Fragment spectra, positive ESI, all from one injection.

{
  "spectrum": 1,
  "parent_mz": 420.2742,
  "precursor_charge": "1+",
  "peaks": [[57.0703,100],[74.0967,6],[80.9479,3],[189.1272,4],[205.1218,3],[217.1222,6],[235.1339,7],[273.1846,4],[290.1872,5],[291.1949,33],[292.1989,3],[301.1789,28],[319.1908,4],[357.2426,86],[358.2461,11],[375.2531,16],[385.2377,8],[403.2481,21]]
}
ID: The ion is C24H38NO5+. Observed at 284 s.
Fragment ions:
403.2481 = C24H35O5+ loss of NH3
385.2377 = C24H33O4+ loss of H2O + NH3
375.2531 = C23H35O4+ loss of CH3NO
357.2426 = C23H33O3+ loss of CH5NO2
319.1908 = C19H27O4+
301.1789 = C19H25O3+
291.1949 = C18H27O3+
235.1339 = C14H19O3+
217.1222 = C14H17O2+
57.0703 = C4H9+

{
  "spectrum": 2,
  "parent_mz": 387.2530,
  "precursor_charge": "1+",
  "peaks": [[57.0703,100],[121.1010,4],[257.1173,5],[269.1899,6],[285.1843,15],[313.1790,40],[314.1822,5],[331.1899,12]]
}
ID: The ion is C24H35O4+. Observed at 290 s.
Fragment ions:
331.1899 = C20H27O4+ loss of C4H8
313.1790 = C20H25O3+ loss of C4H10O
285.1843 = C19H25O2+
269.1899 = C19H25O+
257.1173 = C16H17O3+
121.1010 = C9H13+
57.0703 = C4H9+

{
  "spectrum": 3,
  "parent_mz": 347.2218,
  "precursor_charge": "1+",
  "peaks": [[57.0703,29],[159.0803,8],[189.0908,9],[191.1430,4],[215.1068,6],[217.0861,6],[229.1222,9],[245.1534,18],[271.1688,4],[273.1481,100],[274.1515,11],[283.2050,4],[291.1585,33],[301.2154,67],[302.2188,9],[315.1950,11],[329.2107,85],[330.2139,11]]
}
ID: Likely formula C21H30O4 ([M+H]+, ion C21H31O4+). Observed at 284 s.
Fragment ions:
329.2107 = C21H29O3+ loss of H2O
315.1950 = C20H27O3+ loss of CH4O
301.2154 = C20H29O2+ loss of CH2O2
291.1585 = C17H23O4+ loss of C4H8
273.1481 = C17H21O3+ loss of C4H10O
245.1534 = C16H21O2+
229.1222 = C15H17O2+
217.0861 = C13H13O3+
215.1068 = C14H15O2+
189.0908 = C12H13O2+
159.0803 = C11H11O+
57.0703 = C4H9+

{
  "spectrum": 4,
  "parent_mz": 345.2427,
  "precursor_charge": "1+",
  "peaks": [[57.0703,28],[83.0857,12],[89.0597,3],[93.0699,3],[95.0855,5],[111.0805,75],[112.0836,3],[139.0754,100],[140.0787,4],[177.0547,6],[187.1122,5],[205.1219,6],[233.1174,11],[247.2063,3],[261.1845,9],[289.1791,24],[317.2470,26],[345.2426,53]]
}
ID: The ion is C22H33O3+. Observed at 288 s.
Fragment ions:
345.2426 = C22H33O3+ (precursor)
317.2470 = C21H33O2+ loss of CO
289.1791 = C18H25O3+ loss of C4H8
261.1845 = C17H25O2+ loss of C5H8O
233.1174 = C14H17O3+
205.1219 = C13H17O2+
187.1122 = C13H15O+
177.0547 = C10H9O3+
139.0754 = C8H11O2+
111.0805 = C7H11O+
95.0855 = C7H11+
83.0857 = C6H11+
57.0703 = C4H9+

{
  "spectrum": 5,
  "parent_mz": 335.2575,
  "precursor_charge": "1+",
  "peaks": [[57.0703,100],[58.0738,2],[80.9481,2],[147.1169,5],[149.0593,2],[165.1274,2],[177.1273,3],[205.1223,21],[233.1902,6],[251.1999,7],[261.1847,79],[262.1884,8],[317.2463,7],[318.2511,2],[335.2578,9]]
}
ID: The ion is C21H35O3+. Observed at 284 s.
Fragment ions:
335.2578 = C21H35O3+ (precursor)
317.2463 = C21H33O2+ loss of H2O
261.1847 = C17H25O2+ loss of C4H10O
251.1999 = C16H27O2+ loss of C5H8O
233.1902 = C16H25O+
205.1223 = C13H17O2+
147.1169 = C11H15+
57.0703 = C4H9+

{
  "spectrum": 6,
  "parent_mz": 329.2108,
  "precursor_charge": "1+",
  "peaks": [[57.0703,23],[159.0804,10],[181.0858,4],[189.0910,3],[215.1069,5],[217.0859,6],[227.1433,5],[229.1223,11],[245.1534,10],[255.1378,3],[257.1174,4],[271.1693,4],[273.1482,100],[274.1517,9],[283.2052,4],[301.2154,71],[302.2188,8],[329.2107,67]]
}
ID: The ion is C21H29O3+. Observed at 284 s.
Fragment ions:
329.2107 = C21H29O3+ (precursor)
301.2154 = C20H29O2+ loss of CO
283.2052 = C20H27O+ loss of CH2O2
273.1482 = C17H21O3+ loss of C4H8
245.1534 = C16H21O2+ loss of C5H8O
229.1223 = C15H17O2+
227.1433 = C16H19O+
217.0859 = C13H13O3+
215.1069 = C14H15O2+
181.0858 = C10H13O3+
159.0804 = C11H11O+
57.0703 = C4H9+

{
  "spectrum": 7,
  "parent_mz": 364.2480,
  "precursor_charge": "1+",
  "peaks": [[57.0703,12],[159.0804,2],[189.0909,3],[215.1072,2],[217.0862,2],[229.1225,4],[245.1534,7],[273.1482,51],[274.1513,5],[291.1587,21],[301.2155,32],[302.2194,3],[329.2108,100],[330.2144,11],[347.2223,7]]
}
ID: Likely formula C21H30O4 ([M+NH4]+, ion C21H34NO4+). Observed at 285 s.
Fragment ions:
347.2223 = C21H31O4+ loss of NH3
329.2108 = C21H29O3+ loss of H2O + NH3
301.2155 = C20H29O2+ loss of CH5NO2
291.1587 = C17H23O4+ loss of C4H11N
245.1534 = C16H21O2+
57.0703 = C4H9+

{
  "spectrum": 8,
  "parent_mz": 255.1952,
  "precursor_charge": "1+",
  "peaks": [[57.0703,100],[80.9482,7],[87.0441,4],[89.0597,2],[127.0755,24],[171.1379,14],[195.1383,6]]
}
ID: The ion is C15H27O3+. Observed at 287 s.
Fragment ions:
195.1383 = C12H19O2+ loss of C3H8O
171.1379 = C10H19O2+ loss of C5H8O
127.0755 = C7H11O2+
87.0441 = C4H7O2+
57.0703 = C4H9+

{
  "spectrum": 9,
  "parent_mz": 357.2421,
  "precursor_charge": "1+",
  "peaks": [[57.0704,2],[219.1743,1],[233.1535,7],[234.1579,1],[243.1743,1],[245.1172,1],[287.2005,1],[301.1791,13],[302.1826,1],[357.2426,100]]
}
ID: The ion is C23H33O3+. Observed at 292 s.
Fragment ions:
357.2426 = C23H33O3+ (precursor)
301.1791 = C19H25O3+ loss of C4H8
287.2005 = C19H27O2+ loss of C4H6O
245.1172 = C15H17O3+
243.1743 = C17H23O+
233.1535 = C15H21O2+
219.1743 = C15H23O+
57.0704 = C4H9+

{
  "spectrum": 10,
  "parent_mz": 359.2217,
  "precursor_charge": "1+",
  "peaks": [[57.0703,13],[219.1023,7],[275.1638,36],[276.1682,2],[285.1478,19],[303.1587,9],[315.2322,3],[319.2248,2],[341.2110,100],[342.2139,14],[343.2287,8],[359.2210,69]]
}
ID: The ion is C22H31O4+. Observed at 283 s.
Fragment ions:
359.2210 = C22H31O4+ (precursor)
341.2110 = C22H29O3+ loss of H2O
303.1587 = C18H23O4+ loss of C4H8
285.1478 = C18H21O3+ loss of C4H10O
275.1638 = C17H23O3+ loss of C5H8O
219.1023 = C13H15O3+
57.0703 = C4H9+

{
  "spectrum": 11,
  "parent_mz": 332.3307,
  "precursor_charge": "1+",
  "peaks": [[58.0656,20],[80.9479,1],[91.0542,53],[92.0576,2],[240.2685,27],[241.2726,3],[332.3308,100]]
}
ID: The ion is C23H42N+. Likely class: Benzene and substituted derivatives. Observed at 285 s.
Fragment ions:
332.3308 = C23H42N+ (precursor)
240.2685 = C16H34N+ loss of C7H8
91.0542 = C7H7+
58.0656 = C3H8N+

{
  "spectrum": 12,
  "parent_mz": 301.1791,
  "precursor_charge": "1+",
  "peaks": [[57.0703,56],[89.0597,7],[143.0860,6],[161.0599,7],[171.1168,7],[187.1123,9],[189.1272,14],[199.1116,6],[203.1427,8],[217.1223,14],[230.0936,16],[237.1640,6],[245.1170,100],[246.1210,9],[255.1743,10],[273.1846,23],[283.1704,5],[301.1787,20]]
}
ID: The ion is C19H25O3+. Observed at 289 s.
Fragment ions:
301.1787 = C19H25O3+ (precursor)
283.1704 = C19H23O2+ loss of H2O
273.1846 = C18H25O2+ loss of CO
255.1743 = C18H23O+ loss of CH2O2
245.1170 = C15H17O3+ loss of C4H8
237.1640 = C18H21+ loss of CH2O2 + H2O
230.0936 = C14H14O3+•
217.1223 = C14H17O2+ loss of C5H8O
203.1427 = C14H19O+ loss of C5H6O2
199.1116 = C14H15O+
189.1272 = C13H17O+
187.1123 = C13H15O+
171.1168 = C13H15+
161.0599 = C10H9O2+
143.0860 = C11H11+
57.0703 = C4H9+

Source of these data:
Source given for the study: environmental samples
Mass spectrometer: Q Exactive
Preparation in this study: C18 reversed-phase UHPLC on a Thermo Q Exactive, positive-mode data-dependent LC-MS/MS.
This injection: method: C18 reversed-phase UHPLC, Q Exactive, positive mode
Project: EMP 500 Metabolomics
Keywords: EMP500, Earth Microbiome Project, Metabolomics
